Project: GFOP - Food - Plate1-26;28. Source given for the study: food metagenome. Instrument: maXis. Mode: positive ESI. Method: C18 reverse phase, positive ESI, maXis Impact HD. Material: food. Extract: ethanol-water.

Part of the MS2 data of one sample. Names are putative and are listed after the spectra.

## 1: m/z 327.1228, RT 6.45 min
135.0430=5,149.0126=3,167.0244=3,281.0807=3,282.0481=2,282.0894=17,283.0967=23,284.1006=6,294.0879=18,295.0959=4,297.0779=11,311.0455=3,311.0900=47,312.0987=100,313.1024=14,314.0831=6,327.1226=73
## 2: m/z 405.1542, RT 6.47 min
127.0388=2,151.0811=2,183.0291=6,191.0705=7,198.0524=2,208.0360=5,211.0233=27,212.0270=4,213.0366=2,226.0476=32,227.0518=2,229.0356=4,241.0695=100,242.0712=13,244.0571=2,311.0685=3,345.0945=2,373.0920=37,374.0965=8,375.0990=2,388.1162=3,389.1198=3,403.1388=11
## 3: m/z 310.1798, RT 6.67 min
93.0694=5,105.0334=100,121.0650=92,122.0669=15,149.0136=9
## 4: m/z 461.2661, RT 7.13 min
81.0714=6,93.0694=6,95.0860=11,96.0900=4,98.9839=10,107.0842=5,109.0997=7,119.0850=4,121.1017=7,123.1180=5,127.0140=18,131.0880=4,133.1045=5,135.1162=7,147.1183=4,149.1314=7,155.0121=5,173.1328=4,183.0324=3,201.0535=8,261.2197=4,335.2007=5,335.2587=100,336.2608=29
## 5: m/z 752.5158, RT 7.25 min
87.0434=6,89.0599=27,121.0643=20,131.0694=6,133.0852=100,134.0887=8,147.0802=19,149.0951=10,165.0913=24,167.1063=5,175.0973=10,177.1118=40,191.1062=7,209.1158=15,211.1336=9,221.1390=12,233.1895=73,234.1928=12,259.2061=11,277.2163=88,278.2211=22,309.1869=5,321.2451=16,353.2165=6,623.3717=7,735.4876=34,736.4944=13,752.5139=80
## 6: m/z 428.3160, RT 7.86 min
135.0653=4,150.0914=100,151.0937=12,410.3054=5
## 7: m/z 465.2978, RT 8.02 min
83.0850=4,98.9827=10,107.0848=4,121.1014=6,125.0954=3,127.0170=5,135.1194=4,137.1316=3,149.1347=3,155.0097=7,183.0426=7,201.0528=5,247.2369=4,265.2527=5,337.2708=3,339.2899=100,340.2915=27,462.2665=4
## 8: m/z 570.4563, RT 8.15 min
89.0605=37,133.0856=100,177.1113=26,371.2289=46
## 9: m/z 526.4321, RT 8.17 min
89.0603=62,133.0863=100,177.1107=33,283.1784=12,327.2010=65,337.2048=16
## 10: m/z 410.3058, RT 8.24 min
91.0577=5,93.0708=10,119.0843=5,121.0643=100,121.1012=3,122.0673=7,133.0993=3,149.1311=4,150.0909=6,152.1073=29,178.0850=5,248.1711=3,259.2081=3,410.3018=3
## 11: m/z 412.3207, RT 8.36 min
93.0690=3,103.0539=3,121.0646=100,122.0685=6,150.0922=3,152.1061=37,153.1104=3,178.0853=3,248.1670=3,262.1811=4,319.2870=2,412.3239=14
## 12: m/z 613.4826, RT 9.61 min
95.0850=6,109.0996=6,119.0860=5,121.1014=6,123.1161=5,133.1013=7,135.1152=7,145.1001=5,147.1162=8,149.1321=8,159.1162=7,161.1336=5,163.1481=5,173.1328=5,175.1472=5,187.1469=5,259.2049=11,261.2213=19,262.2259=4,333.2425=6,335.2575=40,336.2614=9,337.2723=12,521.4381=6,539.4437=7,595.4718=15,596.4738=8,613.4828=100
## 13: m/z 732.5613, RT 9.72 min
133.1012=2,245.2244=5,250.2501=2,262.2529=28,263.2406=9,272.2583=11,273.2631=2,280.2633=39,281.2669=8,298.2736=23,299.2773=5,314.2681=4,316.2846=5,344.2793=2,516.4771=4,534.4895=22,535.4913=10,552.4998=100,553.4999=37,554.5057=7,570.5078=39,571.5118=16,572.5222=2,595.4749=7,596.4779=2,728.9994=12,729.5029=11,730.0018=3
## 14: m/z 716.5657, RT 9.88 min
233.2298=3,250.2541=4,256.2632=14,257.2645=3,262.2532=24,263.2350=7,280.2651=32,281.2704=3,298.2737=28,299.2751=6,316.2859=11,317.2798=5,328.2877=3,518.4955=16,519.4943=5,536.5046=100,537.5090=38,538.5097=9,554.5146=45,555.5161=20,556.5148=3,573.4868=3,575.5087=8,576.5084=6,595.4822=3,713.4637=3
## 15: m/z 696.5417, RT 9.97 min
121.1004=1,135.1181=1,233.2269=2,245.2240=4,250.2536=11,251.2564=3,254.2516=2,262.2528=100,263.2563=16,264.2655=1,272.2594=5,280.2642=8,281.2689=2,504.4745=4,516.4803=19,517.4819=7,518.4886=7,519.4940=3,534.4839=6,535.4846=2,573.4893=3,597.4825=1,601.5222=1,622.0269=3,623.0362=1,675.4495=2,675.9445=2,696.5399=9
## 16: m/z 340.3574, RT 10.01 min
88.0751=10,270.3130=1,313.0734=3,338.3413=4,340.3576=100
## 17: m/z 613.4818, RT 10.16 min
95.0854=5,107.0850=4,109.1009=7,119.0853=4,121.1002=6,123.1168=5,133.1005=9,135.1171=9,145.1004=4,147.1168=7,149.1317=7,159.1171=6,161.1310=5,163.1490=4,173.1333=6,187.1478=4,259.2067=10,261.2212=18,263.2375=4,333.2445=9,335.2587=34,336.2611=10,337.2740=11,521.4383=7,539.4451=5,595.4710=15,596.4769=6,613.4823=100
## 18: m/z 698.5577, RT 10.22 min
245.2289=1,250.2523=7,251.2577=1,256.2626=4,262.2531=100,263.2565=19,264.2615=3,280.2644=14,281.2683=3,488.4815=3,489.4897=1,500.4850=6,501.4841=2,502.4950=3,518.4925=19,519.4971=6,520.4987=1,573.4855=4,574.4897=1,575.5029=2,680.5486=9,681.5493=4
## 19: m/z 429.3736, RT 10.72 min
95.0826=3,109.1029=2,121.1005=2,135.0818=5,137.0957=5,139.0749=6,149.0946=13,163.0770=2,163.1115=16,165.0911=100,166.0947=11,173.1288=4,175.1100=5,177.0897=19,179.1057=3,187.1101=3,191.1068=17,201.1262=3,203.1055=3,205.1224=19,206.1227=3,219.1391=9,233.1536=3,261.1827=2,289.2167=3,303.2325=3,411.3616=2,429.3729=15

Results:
1 (327.1228): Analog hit: zapotin | COc1cccc(OC)c1-c1cc(=O)c2c(OC)c(OC)ccc2o1 | [M+H]+ | delta -15.9949 | -O. 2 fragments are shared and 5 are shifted. Ion C19H19O5+, neutral C19H18O5. Suggests one oxygen fewer (a deoxy form). The scaffold is a hypothesis.
Fragment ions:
  281.0807 C17H13O4+ (C2H6O lost)
  282.0894 C17H14O4+•
  283.0967 C17H15O4+ (C2H4O lost)
  294.0879 C18H14O4+•
  311.0900 C18H15O5+ (CH4 lost)
  312.0987 C18H16O5+•
  327.1226 C19H19O5+ precursor
2 (405.1542): Likely formula C21H24O8 ([M+H]+, ion C21H25O8+). Confidence 0.98.
Fragment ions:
  183.0291 C8H7O5+
  191.0705 C11H11O3+
  211.0233 C9H7O6+
  226.0476 C10H10O6+•
  241.0695 C11H13O6+
Ranked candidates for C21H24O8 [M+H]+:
  Citromitin, COc1ccc(C2CC(=O)c3c(OC)c(OC)c(OC)c(OC)c3O2)cc1OC 0.24
  COc1c(C)cc(C2CC(=O)c3c(OC)c(OC)c(OC)c(OC)c3O2)cc1O 0.05
  COc1ccc(C=CC(=O)c2c(O)c(OC)c(OC)c(OC)c2OC)cc1OC 0.05
  something else 0.66
3 (310.1798): Composition C20H24NO2+; not identified further.
Fragment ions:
  93.0694 C7H9+
  105.0334 C7H5O+
  121.0650 C8H9O+
4 (461.2661): Likely formula C23H41O7P ([M+H]+, ion C23H42O7P+). Confidence 0.99.
Fragment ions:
  93.0694 C7H9+
  95.0860 C7H11+
  98.9839 H4O4P+
  119.0850 C9H11+
  121.1017 C9H13+
  135.1162 C10H15+
  149.1314 C11H17+
  173.1328 C13H17+
  201.0535 C12H9O3+
  335.2587 C21H35O3+
Ranked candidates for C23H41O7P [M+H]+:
  CCC=CCC=CCC=CCCCCCCCC(=O)OCC(O)COP(=O)(O)OCC 0.44
  CCC=CCC=CCC=CCCCCCCCC(=O)OC(CO)COP(=O)(O)OCC (in silico) 0.04
  something else 0.52
5 (752.5158): Likely formula C38H70O13 ([M+NH4]+, ion C38H74NO13+).
Fragment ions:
  87.0434 C4H7O2+
  89.0599 C4H9O2+
  121.0643 C8H9O+
  131.0694 C6H11O3+
  133.0852 C6H13O3+
  147.0802 C10H11O+
  149.0951 C10H13O+
  165.0913 C10H13O2+
  167.1063 C10H15O2+
  175.0973 C8H15O4+
  177.1118 C8H17O4+
  191.1062 C12H15O2+
  211.1336 C12H19O3+
  221.1390 C10H21O5+
  233.1895 C16H25O+
  259.2061 C18H27O+
  277.2163 C18H29O2+
  321.2451 C23H31N+•
  353.2165 C16H33O8+
  735.4876 C38H71O13+ (NH3 lost)
  752.5139 C38H74NO13+ precursor
Ranked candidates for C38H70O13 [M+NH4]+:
  CC(C)(C)CC(C)(C)c1ccc(OCCOCCOCCOCCOCCOCCOCCOCCOCCOCCOCCOCCO)cc1 0.48
  CCCCCCCCc1ccc(OCCOCCOCCOCCOCCOCCOCCOCCOCCOCCOCCOCCO)cc1 0.12
  something else 0.40
6 (428.3160): Composition C27H42NO3+; not identified further.
Fragment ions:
  150.0914 C9H12NO+
  410.3054 C27H40NO2+ (H2O lost)
7 (465.2978): Likely formula C23H45O7P ([M+H]+, ion C23H46O7P+). Likely class: Glycerophospholipids. Confidence 0.97.
Fragment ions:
  83.0850 C6H11+
  121.1014 C9H13+
  155.0097 C3H8O5P+
  201.0528 C5H14O6P+
  265.2527 C18H33O+
  339.2899 C21H39O3+
Ranked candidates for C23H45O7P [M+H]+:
  CCCCCCCCC=CCCCCCCCC(=O)OCC(O)COP(=O)(O)OCC 0.48
  CCCCCCCCC=CCCCCCCCC(=O)OCC(O)COP(=O)(OC)OC 0.19
  something else 0.33
8 (570.4563): Likely formula C29H60O9 ([M+NH4]+, ion C29H64NO9+).
Fragment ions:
  89.0605 C4H9O2+
  133.0856 C6H13O3+
  177.1113 C8H17O4+
Ranked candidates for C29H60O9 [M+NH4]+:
  CCCCCCCCCCCC(C)OCCOCCOCCOCCOCCOCCOCCOCCO 0.26
  CCCCCCCCCCCCCOCCOCCOCCOCCOCCOCCOCCOCCO 0.14
  CCCCCCCCCCC(CC)OCCOCCOCCOCCOCCOCCOCCOCCO (in silico) 0.04
  CCCCCCC(CCCCCC)OCCOCCOCCOCCOCCOCCOCCOCCO (in silico) 0.03
  something else 0.53
9 (526.4321): Likely formula C27H56O8 ([M+NH4]+, ion C27H60NO8+). Confidence 0.98.
Fragment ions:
  327.2010 C14H31O8+
Ranked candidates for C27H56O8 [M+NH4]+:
  CCCCCCCCCCCCCOCCOCCOCCOCCOCCOCCOCCO 0.19
  CCCCCCCCCCCC(C)OCCOCCOCCOCCOCCOCCOCCO (in silico) 0.10
  something else 0.71
10 (410.3058): Likely formula C27H39NO2 ([M+H]+, ion C27H40NO2+). Likely class: Phenols.
Fragment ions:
  93.0708 C7H9+
  121.0643 C8H9O+
  150.0909 C9H12NO+
  152.1073 C9H14NO+
  410.3018 C27H40NO2+ precursor
11 (412.3207): Composition C27H42NO2+; not identified further.
Fragment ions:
  121.0646 C8H9O+
  152.1061 C9H14NO+
  412.3239 C27H42NO2+ precursor
12 (613.4826): Composition C39H65O5+; not identified further.
Fragment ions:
  95.0850 C7H11+
  119.0860 C9H11+
  121.1014 C9H13+
  123.1161 C9H15+
  133.1013 C10H13+
  145.1001 C11H13+
  147.1162 C11H15+
  149.1321 C11H17+
  159.1162 C12H15+
  163.1481 C12H19+
  173.1328 C13H17+
  175.1472 C13H19+
  259.2049 C18H27O+
  261.2213 C18H29O+
  333.2425 C21H33O3+
  335.2575 C21H35O3+
  337.2723 C21H37O3+
  539.4437 C36H59O3+ (C3H6O2 lost)
  595.4718 C39H63O4+ (H2O lost)
  613.4828 C39H65O5+ precursor
13 (732.5613): Likely formula C40H77NO10 ([M+H]+, ion C40H78NO10+). Confidence 0.99.
Fragment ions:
  262.2529 C18H32N+
  272.2583 C16H34NO2+
  280.2633 C18H34NO+
  298.2736 C18H36NO2+
  314.2681 C18H36NO3+
  316.2846 C18H38NO3+
  534.4895 C34H64NO3+
  552.4998 C34H66NO4+
  570.5078 C34H68NO5+
  595.4749 C32H67O9+
14 (716.5657): Likely formula C40H77NO9 ([M+H]+, ion C40H78NO9+).
Fragment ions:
  256.2632 C16H34NO+
  262.2532 C18H32N+
  298.2737 C18H36NO2+
  536.5046 C34H66NO3+
  554.5146 C34H68NO4+
15 (696.5417): Likely formula C40H73NO8 ([M+H]+, ion C40H74NO8+). Likely class: Sphingolipids. Confidence 0.99.
Fragment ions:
  250.2536 C17H32N+
  262.2528 C18H32N+
  280.2642 C18H34NO+
  696.5399 C40H74NO8+ precursor
16 (340.3574): Composition C22H46NO+; not identified further. Confidence 0.98.
Fragment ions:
  88.0751 C4H10NO+
  340.3576 C22H46NO+ precursor
Ranked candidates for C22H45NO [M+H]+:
  Docosanamide, CCCCCCCCCCCCCCCCCCCCCC(N)=O 0.08
  N-octadecylbutanamide, CCCCCCCCCCCCCCCCCCNC(=O)CCC 0.05
  4-(16-methylheptadecyl)morpholine, CC(C)CCCCCCCCCCCCCCCN1CCOCC1 0.03
  something else 0.84
17 (613.4818): Likely formula C39H64O5 ([M+H]+, ion C39H65O5+). Likely class: Glycerolipids. Confidence 0.94.
Fragment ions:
  95.0854 C7H11+
  107.0850 C8H11+
  109.1009 C8H13+
  119.0853 C9H11+
  121.1002 C9H13+
  123.1168 C9H15+
  133.1005 C10H13+
  135.1171 C10H15+
  145.1004 C11H13+
  147.1168 C11H15+
  149.1317 C11H17+
  159.1171 C12H15+
  187.1478 C14H19+
  261.2212 C18H29O+
  263.2375 C18H31O+
  335.2587 C21H35O3+
  337.2740 C21H37O3+
  539.4451 C36H59O3+ (C3H6O2 lost)
  595.4710 C39H63O4+ (H2O lost)
  613.4823 C39H65O5+ precursor
18 (698.5577): Likely formula C40H75NO8 ([M+H]+, ion C40H76NO8+). Likely class: Sphingolipids. Confidence 0.99.
Fragment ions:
  250.2523 C17H32N+
  256.2626 C16H34NO+
  262.2531 C18H32N+
  280.2644 C18H34NO+
  518.4925 C34H64NO2+
  573.4855 C37H65O4+
19 (429.3736): Composition C29H49O2+; not identified further. Likely class: Prenol lipids. Confidence 0.99.
Fragment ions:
  137.0957 C9H13O+
  139.0749 C8H11O2+
  163.1115 C11H15O+
  165.0911 C10H13O2+
  191.1068 C12H15O2+
  205.1224 C13H17O2+
  429.3729 C29H49O2+ precursor
Ranked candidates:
  Cc1c(C)c2c(c(C)c1O)C=CC(C)(CCCC(C)CCCC(C)CCCC(C)C)O2 as [M+H]+ 0.12
  Tocopherylquinone, CC1=C(C)C(=O)C(CCC(C)(O)CCCC(C)CCCC(C)CCCC(C)C)=C(C)C1=O as [M+H-H2O]+ 0.09
  Cc1c(C)c2c(c(C)c1O)CCC(C)(CCCC(C)CCCC(C)CCCC(C)(C)O)O2 as [M+H-H2O]+ 0.04
  13-hydroxy-alpha-tocopherol, Cc1c(C)c2c(c(C)c1O)CCC(C)(CCCC(C)CCCC(C)CCCC(C)CO)O2 as [M+H-H2O]+ 0.03
  something else 0.72
